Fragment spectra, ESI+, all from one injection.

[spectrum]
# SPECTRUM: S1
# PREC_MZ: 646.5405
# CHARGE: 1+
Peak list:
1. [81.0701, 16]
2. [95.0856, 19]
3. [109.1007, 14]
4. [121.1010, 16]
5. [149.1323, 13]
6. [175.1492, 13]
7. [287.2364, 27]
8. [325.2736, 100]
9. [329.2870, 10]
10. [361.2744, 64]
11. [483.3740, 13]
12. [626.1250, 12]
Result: C40H72NO5+; most likely C40H68O5 as [M+NH4]+. No structure assigned. Likely class: Glycerolipids. RT = 14.7 min Energy setting: 30.
Fragment ions: 81.0701: C6H9+ | 95.0856: C7H11+ | 109.1007: C8H13+ | 121.1010: C9H13+ | 149.1323: C11H17+ | 287.2364: C20H31O+ | 325.2736: C20H37O3+

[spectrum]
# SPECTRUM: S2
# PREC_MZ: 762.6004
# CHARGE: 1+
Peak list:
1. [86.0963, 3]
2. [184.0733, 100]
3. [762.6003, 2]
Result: C42H85NO8P+; most likely C42H84NO8P as [M+H]+. No structure assigned. Likely class: Glycerophospholipids. RT = 14.7 min Energy setting: 30.
Fragment ions: 184.0733: C5H15NO4P+ | 762.6003: C42H85NO8P+ precursor

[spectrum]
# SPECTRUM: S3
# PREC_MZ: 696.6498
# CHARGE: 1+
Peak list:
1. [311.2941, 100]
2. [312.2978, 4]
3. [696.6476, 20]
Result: The ion is C43H86NO5+. RT = 14.7 min Energy setting: 30.
Candidates, with the chance of each: 2-hydroxyethyl-methyl-bis(2-octadecanoyloxyethyl)azanium, CCCCCCCCCCCCCCCCCC(=O)OCC[N+](C)(CCO)CCOC(=O)CCCCCCCCCCCCCCCCC as [M]+: 0.26 | CCCCCCCCCCCCCCCCCC(=O)OCCN(CCCO)CCOC(=O)CCCCCCCCCCCCCCCCC as [M+H]+: 0.03 | not listed: 0.71
Fragment ions: 311.2941: C20H39O2+ | 696.6476: C43H86NO5+ precursor

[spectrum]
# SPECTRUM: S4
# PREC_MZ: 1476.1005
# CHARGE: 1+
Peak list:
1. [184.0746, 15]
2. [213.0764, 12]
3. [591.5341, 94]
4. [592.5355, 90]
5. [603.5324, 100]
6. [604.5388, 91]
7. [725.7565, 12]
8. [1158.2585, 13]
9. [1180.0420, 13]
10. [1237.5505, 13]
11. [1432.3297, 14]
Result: Not annotated. RT = 14.7 min Energy setting: 30.

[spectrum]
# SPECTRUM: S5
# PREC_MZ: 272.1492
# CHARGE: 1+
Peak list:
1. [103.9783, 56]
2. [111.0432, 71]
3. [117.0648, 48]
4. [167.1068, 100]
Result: The ion is C13H22NO5+. Another ion of the same compound would help confirm this. RT = 14.7 min Energy setting: 30.
Fragment ions: 111.0432: C6H7O2+ loss of C7H15NO3 | 167.1068: C10H15O2+ loss of C3H7NO3

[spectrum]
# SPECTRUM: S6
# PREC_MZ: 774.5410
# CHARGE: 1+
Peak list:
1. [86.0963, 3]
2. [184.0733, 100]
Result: The ion is C43H78NNaO7P+. Likely class: Glycerophospholipids. Another ion of the same compound would help confirm this. RT = 14.7 min Energy setting: 30.

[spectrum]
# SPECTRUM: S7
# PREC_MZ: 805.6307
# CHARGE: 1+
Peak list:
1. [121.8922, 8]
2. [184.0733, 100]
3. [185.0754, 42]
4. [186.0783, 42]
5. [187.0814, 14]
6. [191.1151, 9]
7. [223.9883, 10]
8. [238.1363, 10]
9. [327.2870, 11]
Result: Not annotated. RT = 14.8 min Energy setting: 30.

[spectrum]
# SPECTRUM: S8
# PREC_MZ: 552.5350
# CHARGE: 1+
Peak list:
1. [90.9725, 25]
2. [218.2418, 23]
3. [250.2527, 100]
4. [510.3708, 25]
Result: The ion is C35H70NO3+. Likely class: Sphingolipids. RT = 14.8 min Energy setting: 30.
Fragment ions: 250.2527: C17H32N+

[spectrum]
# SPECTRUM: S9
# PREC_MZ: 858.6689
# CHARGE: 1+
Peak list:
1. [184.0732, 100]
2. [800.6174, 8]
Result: Unknown. RT = 14.8 min Energy setting: 30.

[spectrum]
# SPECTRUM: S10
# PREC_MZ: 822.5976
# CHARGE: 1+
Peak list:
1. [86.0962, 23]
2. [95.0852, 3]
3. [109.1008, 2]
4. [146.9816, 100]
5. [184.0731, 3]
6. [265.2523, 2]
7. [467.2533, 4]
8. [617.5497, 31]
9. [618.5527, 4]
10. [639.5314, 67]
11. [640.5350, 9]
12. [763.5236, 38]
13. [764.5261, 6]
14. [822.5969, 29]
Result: Best ion formula, uncertain: C45H86NNaO8P+. RT = 14.8 min Energy setting: 30.
Fragment ions: 86.0962: C5H12N+ | 146.9816: C2H5NaO4P+ | 617.5497: C40H73O4+ | 763.5236: C42H77NaO8P+ loss of C3H9N | 822.5969: C45H86NNaO8P+ precursor

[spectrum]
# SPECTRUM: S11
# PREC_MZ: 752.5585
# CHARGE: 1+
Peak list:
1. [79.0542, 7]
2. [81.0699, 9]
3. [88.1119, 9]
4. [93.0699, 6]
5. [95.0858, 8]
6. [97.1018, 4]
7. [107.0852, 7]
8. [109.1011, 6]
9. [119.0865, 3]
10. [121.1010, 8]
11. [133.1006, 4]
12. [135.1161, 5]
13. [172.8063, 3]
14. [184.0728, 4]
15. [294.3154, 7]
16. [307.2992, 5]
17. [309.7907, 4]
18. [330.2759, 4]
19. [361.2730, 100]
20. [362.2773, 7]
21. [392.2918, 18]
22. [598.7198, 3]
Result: The ion is C43H79NO7P+. Likely class: Glycerophospholipids. RT = 14.8 min Energy setting: 30.
Fragment ions: 79.0542: C6H7+ | 81.0699: C6H9+ | 88.1119: C5H14N+ | 93.0699: C7H9+ | 95.0858: C7H11+ | 107.0852: C8H11+ | 109.1011: C8H13+ | 121.1010: C9H13+ | 133.1006: C10H13+ | 135.1161: C10H15+ | 184.0728: C5H15NO4P+ | 294.3154: C20H40N+ | 307.2992: C21H39O+ | 361.2730: C23H37O3+ | 392.2918: C20H43NO4P+

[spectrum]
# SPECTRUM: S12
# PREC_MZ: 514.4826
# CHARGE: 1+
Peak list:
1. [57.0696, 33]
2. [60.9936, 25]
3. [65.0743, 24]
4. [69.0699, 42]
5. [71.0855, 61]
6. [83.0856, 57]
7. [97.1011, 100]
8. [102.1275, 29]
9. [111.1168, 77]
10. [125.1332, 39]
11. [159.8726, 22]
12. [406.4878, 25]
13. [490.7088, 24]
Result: The ion is C31H64NO4+. RT = 14.8 min Energy setting: 30.
Fragment ions: 57.0696: C4H9+ | 69.0699: C5H9+ | 71.0855: C5H11+ | 83.0856: C6H11+ | 97.1011: C7H13+ | 102.1275: C6H16N+ | 111.1168: C8H15+ | 125.1332: C9H17+

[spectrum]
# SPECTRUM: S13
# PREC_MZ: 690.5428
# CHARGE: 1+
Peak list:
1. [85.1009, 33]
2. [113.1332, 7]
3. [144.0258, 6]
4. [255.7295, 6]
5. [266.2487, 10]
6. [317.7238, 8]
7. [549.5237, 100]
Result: The ion is C38H77NO7P+. Likely class: Glycerophospholipids. RT = 14.8 min Energy setting: 30.
Fragment ions: 85.1009: C6H13+ | 113.1332: C8H17+ | 549.5237: C36H69O3+ loss of C2H8NO4P

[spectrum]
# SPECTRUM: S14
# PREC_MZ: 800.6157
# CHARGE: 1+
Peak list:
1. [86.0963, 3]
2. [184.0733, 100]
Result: C45H87NO8P+; most likely C45H86NO8P as [M+H]+. No structure assigned. Likely class: Glycerophospholipids. RT = 14.9 min Energy setting: 30.
Fragment ions: 184.0733: C5H15NO4P+

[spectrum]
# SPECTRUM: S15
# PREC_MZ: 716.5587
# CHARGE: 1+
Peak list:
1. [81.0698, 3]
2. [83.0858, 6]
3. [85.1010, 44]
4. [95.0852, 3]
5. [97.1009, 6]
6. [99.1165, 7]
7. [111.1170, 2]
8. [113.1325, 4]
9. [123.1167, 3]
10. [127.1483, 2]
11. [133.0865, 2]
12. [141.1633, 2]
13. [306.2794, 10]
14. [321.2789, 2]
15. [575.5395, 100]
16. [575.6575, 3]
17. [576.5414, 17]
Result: Best ion formula, uncertain: C40H79NO7P+. RT = 14.9 min Energy setting: 30.
Fragment ions: 83.0858: C6H11+ | 85.1010: C6H13+ | 97.1009: C7H13+ | 99.1165: C7H15+ | 113.1325: C8H17+ | 306.2794: C20H36NO+ | 575.5395: C38H71O3+ loss of C2H8NO4P

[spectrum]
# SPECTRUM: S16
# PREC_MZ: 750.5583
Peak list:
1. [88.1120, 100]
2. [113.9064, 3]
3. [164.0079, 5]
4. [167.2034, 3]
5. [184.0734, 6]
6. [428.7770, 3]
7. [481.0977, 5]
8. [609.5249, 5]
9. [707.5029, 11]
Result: Unassigned. RT = 14.9 min Energy setting: 30.

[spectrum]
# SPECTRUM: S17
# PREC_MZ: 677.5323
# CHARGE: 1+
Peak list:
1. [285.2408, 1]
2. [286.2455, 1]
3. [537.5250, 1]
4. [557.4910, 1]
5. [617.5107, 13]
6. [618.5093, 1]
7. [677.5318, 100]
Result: C39H74NaO7+; most likely C39H74O7 as [M+Na]+. No structure assigned. RT = 14.9 min Energy setting: 30.
Fragment ions: 617.5107: C37H70NaO5+ loss of C2H4O2 | 677.5318: C39H74NaO7+ precursor

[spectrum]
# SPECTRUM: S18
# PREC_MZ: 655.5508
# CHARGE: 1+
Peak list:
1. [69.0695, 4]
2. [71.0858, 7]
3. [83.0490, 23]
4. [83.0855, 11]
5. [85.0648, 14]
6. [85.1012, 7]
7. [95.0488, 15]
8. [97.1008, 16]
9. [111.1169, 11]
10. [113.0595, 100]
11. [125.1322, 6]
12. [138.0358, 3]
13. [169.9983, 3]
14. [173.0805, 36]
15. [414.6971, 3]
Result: C39H75O7+; most likely C39H74O7 as [M+H]+. No structure assigned. Another ion of the same compound would help confirm this. RT = 14.9 min Energy setting: 30.
Fragment ions: 71.0858: C5H11+ | 83.0490: C5H7O+ | 83.0855: C6H11+ | 85.0648: C5H9O+ | 85.1012: C6H13+ | 95.0488: C6H7O+ | 97.1008: C7H13+ | 111.1169: C8H15+ | 113.0595: C6H9O2+ | 125.1322: C9H17+ | 173.0805: C8H13O4+

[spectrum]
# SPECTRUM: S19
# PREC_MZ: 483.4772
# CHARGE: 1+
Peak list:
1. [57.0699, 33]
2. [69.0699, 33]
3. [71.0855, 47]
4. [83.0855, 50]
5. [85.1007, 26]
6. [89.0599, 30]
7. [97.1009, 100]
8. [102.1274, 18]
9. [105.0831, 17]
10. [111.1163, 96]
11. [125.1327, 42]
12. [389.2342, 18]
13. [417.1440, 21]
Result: C31H63O3+; most likely C31H62O3 as [M+H]+. No structure assigned. Likely class: Fatty Acyls. RT = 14.9 min Energy setting: 30.
Candidates for C31H62O3 [M+H]+, with the chance of each: CC(=O)OCCCCCCCCCCCCCCCCCCCCCCCCCCCCCO (in silico): 0.14 | 3-hydroxy-2,4-dimethylheptacosyl acetate, CCCCCCCCCCCCCCCCCCCCCCCC(C)C(O)C(C)COC(C)=O: 0.04 | not listed: 0.82
Fragment ions: 57.0699: C4H9+ | 69.0699: C5H9+ | 71.0855: C5H11+ | 83.0855: C6H11+ | 85.1007: C6H13+ | 97.1009: C7H13+ | 111.1163: C8H15+ | 125.1327: C9H17+

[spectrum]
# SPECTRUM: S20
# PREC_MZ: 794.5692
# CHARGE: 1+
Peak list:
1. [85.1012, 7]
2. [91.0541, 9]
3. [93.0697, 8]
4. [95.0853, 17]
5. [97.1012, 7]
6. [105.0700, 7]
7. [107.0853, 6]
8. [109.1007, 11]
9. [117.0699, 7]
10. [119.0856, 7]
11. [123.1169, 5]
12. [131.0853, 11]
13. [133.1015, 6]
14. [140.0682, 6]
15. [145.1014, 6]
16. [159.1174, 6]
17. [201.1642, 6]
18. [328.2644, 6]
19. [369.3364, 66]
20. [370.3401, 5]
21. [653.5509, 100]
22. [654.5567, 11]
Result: [M+H]+ of PE 40:5, C45H80NO8P (rule-based lipid annotation). RT = 14.9 min Energy setting: 30.
Fragment ions: 85.1012: C6H13+ | 91.0541: C7H7+ | 93.0697: C7H9+ | 95.0853: C7H11+ | 97.1012: C7H13+ | 105.0700: C8H9+ | 107.0853: C8H11+ | 109.1007: C8H13+ | 117.0699: C9H9+ | 119.0856: C9H11+ | 123.1169: C9H15+ | 131.0853: C10H11+ | 133.1015: C10H13+ | 145.1014: C11H13+ | 159.1174: C12H15+ | 201.1642: C15H21+ | 369.3364: C23H45O3+ | 653.5509: C43H73O4+ loss of C2H8NO4P

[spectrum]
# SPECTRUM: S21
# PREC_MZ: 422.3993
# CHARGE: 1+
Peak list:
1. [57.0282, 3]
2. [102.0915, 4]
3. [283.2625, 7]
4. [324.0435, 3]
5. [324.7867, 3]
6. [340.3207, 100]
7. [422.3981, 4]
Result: The ion is C27H52NO2+. RT = 15.0 min Energy setting: 30.
Fragment ions: 283.2625: C18H35O2+ loss of C9H17N | 340.3207: C21H42NO2+ loss of C6H10 | 422.3981: C27H52NO2+ precursor

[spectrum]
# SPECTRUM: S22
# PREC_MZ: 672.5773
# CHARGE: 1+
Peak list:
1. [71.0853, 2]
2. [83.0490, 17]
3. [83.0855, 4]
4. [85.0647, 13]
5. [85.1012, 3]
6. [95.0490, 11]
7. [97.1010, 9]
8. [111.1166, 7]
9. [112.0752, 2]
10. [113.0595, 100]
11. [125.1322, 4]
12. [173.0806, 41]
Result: Best ion formula, uncertain: C39H78NO7+. RT = 15.0 min Energy setting: 30.
Fragment ions: 83.0490: C5H7O+ | 85.0647: C5H9O+ | 95.0490: C6H7O+ | 97.1010: C7H13+ | 111.1166: C8H15+ | 113.0595: C6H9O2+ | 125.1322: C9H17+ | 173.0806: C8H13O4+

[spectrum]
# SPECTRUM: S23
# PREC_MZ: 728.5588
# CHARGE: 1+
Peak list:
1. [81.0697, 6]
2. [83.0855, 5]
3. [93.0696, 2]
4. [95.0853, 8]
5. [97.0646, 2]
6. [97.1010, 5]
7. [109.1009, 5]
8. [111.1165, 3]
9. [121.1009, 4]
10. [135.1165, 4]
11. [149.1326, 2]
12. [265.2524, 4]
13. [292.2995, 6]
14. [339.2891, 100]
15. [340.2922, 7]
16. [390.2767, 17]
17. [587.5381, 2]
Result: C41H79NO7P+; most likely C41H78NO7P as [M+H]+. No structure assigned. Likely class: Glycerophospholipids. RT = 15.0 min Energy setting: 30.
Fragment ions: 81.0697: C6H9+ | 83.0855: C6H11+ | 95.0853: C7H11+ | 97.1010: C7H13+ | 109.1009: C8H13+ | 121.1009: C9H13+ | 135.1165: C10H15+ | 292.2995: C20H38N+ | 339.2891: C21H39O3+ | 390.2767: C20H41NO4P+

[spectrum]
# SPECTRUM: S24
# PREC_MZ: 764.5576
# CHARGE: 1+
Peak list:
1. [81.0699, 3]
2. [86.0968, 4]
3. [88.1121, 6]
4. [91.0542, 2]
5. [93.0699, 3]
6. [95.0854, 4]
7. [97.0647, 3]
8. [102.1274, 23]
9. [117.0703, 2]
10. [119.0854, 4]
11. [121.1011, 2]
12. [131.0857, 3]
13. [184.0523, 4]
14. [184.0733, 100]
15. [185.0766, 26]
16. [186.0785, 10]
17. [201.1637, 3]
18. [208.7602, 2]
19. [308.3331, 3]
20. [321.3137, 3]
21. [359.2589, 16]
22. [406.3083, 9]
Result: Lipid: PC O-36:6 (C44H78NO7P, [M+H]+). RT = 15.0 min Energy setting: 30.
Fragment ions: 88.1121: C5H14N+ | 102.1274: C6H16N+ | 184.0733: C5H15NO4P+ | 406.3083: C21H45NO4P+

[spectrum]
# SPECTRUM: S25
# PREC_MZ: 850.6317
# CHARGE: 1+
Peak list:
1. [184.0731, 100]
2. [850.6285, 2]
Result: C49H89NO8P+; most likely C49H88NO8P as [M+H]+. No structure assigned. Likely class: Glycerophospholipids. RT = 15.0 min Energy setting: 30.
Fragment ions: 184.0731: C5H15NO4P+ | 850.6285: C49H89NO8P+ precursor

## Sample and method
MS platform: Thermo Orbitrap ID-X Tribrid
This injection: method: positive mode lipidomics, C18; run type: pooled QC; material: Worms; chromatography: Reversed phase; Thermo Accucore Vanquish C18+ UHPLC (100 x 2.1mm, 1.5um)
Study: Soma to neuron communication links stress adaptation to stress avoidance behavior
